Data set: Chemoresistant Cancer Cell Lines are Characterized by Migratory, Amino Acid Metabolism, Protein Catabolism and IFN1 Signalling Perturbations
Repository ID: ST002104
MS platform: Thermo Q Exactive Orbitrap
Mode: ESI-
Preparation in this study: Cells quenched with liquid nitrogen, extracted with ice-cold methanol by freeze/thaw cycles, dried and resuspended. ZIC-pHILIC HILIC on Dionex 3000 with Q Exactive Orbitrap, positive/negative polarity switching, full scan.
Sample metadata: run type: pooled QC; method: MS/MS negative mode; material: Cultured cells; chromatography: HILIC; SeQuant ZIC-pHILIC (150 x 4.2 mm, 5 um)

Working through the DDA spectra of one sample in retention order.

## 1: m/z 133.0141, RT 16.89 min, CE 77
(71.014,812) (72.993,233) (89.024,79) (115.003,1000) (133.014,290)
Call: Composition C4H5O5-; not identified further. Likely class: Hydroxy acids and derivatives.
Peaks:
71.014 = C3H3O2-
72.993 = C2HO3-
89.024 = C3H5O3-
115.003 = C4H3O4-
133.014 = C4H5O5- (precursor)

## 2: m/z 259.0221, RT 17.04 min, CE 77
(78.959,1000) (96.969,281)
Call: C6H12O9P-; most likely C6H13O9P as [M-H]-. No structure assigned.
Peaks:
78.959 = O3P-
96.969 = H2O4P-

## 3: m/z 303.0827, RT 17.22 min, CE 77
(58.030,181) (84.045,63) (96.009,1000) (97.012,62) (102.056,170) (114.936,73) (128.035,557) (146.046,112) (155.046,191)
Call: [M-H]- of C11H16N2O8. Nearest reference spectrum spaglumic acid, CC(=O)NC(CC(=O)O)C(=O)NC(CCC(=O)O)C(=O)O; the fit is partial, so an isomer is as likely. Compound class: Organic acids and derivatives / Carboxylic acids and derivatives.
Peaks:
58.030 = C2H4NO-
84.045 = C4H6NO-
96.009 = C4H2NO2-
102.056 = C4H8NO2-
128.035 = C5H6NO3-
146.046 = C5H8NO4-
155.046 = C6H7N2O3-

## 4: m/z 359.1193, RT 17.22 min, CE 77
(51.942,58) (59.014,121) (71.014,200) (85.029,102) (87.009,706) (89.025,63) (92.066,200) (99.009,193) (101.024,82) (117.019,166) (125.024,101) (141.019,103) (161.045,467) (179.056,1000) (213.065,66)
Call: Composition C12H23O12-; not identified further.
Peaks:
59.014 = C2H3O2-
71.014 = C3H3O2-
85.029 = C4H5O2-
87.009 = C3H3O3-
89.025 = C3H5O3-
99.009 = C4H3O3-
101.024 = C4H5O3-
117.019 = C4H5O4-
125.024 = C6H5O3-
141.019 = C6H5O4-
161.045 = C6H9O5-
179.056 = C6H11O6-

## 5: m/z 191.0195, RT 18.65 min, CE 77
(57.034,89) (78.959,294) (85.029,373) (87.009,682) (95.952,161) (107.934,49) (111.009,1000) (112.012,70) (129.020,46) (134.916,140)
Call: [M-H]- of Citric acid (C6H8O7); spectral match. O=C(O)CC(O)(CC(=O)O)C(=O)O. Compound class: Organic acids and derivatives > Carboxylic acids and derivatives.
Peaks:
57.034 = C3H5O-
85.029 = C4H5O2-
87.009 = C3H3O3-
111.009 = C5H3O3-
129.020 = C5H5O4-

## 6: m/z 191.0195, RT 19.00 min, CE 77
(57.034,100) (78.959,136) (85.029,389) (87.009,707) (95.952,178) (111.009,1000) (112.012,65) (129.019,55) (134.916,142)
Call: [M-H]-, C6H8O7, O=C(O)CC(O)(CC(=O)O)C(=O)O, Citric acid [level 2]. Class: Carboxylic acids and derivatives.
Peaks:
57.034 = C3H5O-
85.029 = C4H5O2-
87.009 = C3H3O3-
111.009 = C5H3O3-
129.019 = C5H5O4-

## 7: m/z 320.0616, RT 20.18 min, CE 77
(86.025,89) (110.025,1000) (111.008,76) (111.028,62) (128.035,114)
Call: C11H14NO10-; most likely C11H15NO10 as [M-H]-. No structure assigned. Likely class: Carboxylic acids and derivatives.
Ranked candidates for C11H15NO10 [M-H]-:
O=C(O)CCC(NC(=O)CC(O)(CC(=O)O)C(=O)O)C(=O)O (0.47)
O=C(O)CCC(NC(=O)C(O)(CC(=O)O)CC(=O)O)C(=O)O (0.30)
other (0.23)
Peaks:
86.025 = C3H4NO2-
110.025 = C5H4NO2-
111.008 = C5H3O3-
128.035 = C5H6NO3-

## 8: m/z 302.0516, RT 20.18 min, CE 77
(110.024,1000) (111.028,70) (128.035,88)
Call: C11H12NO9-; most likely C11H13NO9 as [M-H]-. No structure assigned. Likely class: Carboxylic acids and derivatives.
Ranked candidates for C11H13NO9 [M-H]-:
O=C(O)CCC(C(=O)O)N1C(=O)CC(O)(CC(=O)O)C1=O (0.12)
O=C(O)C=C(CC(=O)NC(CCC(=O)O)C(=O)O)C(=O)O (in silico) (0.11)
other (0.77)
Peaks:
110.024 = C5H4NO2-
128.035 = C5H6NO3-

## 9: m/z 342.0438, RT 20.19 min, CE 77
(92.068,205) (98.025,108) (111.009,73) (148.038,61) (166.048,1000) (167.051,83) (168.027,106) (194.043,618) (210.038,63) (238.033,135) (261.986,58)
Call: C11H13NNaO10-; most likely C11H15NO10 as [M+Na-2H]-. No structure assigned. Likely class: Carboxylic acids and derivatives. Another ion of the same compound would help confirm this.
Peaks:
98.025 = C4H4NO2-
111.009 = C5H3O3-
148.038 = C6H7NNaO2-
166.048 = C6H9NNaO3-
168.027 = C5H7NNaO4-
194.043 = C7H9NNaO4-
210.038 = C7H9NNaO5-
238.033 = C8H9NNaO6-

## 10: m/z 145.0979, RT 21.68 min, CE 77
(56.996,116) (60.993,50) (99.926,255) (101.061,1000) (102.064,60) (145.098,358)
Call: C6H13N2O2-; most likely C6H14N2O2 as [M-H]-. No structure assigned.
Peaks:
101.061 = C5H9O2-
145.098 = C6H13N2O2- (precursor)

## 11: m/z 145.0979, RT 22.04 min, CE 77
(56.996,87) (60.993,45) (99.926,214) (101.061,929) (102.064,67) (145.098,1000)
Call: C6H13N2O2-; most likely C6H14N2O2 as [M-H]-. No structure assigned.
Peaks:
101.061 = C5H9O2-
145.098 = C6H13N2O2- (precursor)

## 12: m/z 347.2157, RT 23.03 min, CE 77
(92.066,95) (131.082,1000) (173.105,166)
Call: Composition C12H27N8O4-; not identified further. Likely class: Carboxylic acids and derivatives.
Ranked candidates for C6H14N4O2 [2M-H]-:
Arginine, NC(N)=NCCCC(N)C(=O)O (0.30)
other (0.70)
Peaks:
131.082 = C5H11N2O2-
173.105 = C6H13N4O2-

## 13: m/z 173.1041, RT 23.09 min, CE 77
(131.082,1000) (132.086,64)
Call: C6H14N4O2, seen as [M-H]-; assigned to Arginine, NC(N)=NCCCC(N)C(=O)O.
Ranked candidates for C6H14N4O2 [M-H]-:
Arginine, NC(N)=NCCCC(N)C(=O)O (0.92)
other (0.08)
Peaks:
131.082 = C5H11N2O2-

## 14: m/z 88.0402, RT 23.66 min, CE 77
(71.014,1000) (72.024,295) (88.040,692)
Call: C3H6NO2-; most likely C3H7NO2 as [M-H]-. No structure assigned.
Ranked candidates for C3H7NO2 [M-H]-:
Lactamide, CC(O)C(N)=O (0.16)
Alanine, CC(N)C(=O)O (0.09)
other (0.75)
Peaks:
71.014 = C3H3O2-
88.040 = C3H6NO2- (precursor)

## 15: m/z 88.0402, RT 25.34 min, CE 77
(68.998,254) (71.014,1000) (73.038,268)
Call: C3H6NO2-; most likely C3H7NO2 as [M-H]-. No structure assigned.
Ranked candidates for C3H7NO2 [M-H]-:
Lactamide, CC(O)C(N)=O (0.30)
Alanine, CC(N)C(=O)O (0.07)
other (0.63)
Peaks:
71.014 = C3H3O2-

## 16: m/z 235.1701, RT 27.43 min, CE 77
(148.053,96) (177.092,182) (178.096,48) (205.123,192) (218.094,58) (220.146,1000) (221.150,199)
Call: C15H23O2-; most likely C15H24O2 as [M-H]-. No structure assigned.
Ranked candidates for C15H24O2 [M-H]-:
2,6-di-tert-butyl-4-methoxyphenol, COc1cc(C(C)(C)C)c(O)c(C(C)(C)C)c1 (0.07)
2,5-Di-tert-butyl-4-methoxyphenol, COc1cc(C(C)(C)C)c(O)cc1C(C)(C)C (0.06)
2,3-dibutyl-4-methoxyphenol, CCCCc1c(O)ccc(OC)c1CCCC (0.04)
2,5-dibutyl-4-methoxyphenol, CCCCc1cc(OC)c(CCCC)cc1O (0.03)
other (0.80)
Peaks:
177.092 = C11H13O2-
205.123 = C13H17O2-
220.146 = C14H20O2-•

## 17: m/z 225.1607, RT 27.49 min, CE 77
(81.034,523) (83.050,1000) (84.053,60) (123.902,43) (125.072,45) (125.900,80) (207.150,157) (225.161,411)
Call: Precursor ion composition C12H21N2O2-; no structure assigned.
Peaks:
81.034 = C5H5O-
83.050 = C5H7O-
125.072 = C6H9N2O-
207.150 = C12H19N2O-
225.161 = C12H21N2O2- (precursor)

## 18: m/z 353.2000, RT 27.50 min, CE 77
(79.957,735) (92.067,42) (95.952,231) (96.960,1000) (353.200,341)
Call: C16H33O6S-; most likely C16H34O6S as [M-H]-. No structure assigned. Likely class: Organic sulfuric acids and derivatives.
Ranked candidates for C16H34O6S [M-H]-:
2-(2-dodecoxyethoxy)ethyl hydrogen sulfate, CCCCCCCCCCCCOCCOCCOS(=O)(=O)O (0.55)
other (0.45)
Peaks:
96.960 = HO4S-
353.200 = C16H33O6S- (precursor)

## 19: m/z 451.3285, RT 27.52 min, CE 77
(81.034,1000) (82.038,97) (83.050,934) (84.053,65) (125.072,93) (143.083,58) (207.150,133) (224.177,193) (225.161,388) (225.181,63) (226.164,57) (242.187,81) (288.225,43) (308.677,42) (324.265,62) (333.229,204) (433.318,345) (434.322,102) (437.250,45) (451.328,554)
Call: Composition C24H43N4O4-; not identified further. Likely class: Lactams.
Peaks:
81.034 = C5H5O-
83.050 = C5H7O-
125.072 = C6H9N2O-
143.083 = C6H11N2O2-
207.150 = C12H19N2O-
224.177 = C12H22N3O-
225.161 = C12H21N2O2-
242.187 = C12H24N3O2-
324.265 = C18H34N3O2-
333.229 = C18H29N4O2-
433.318 = C24H41N4O3-
451.328 = C24H43N4O4- (precursor)
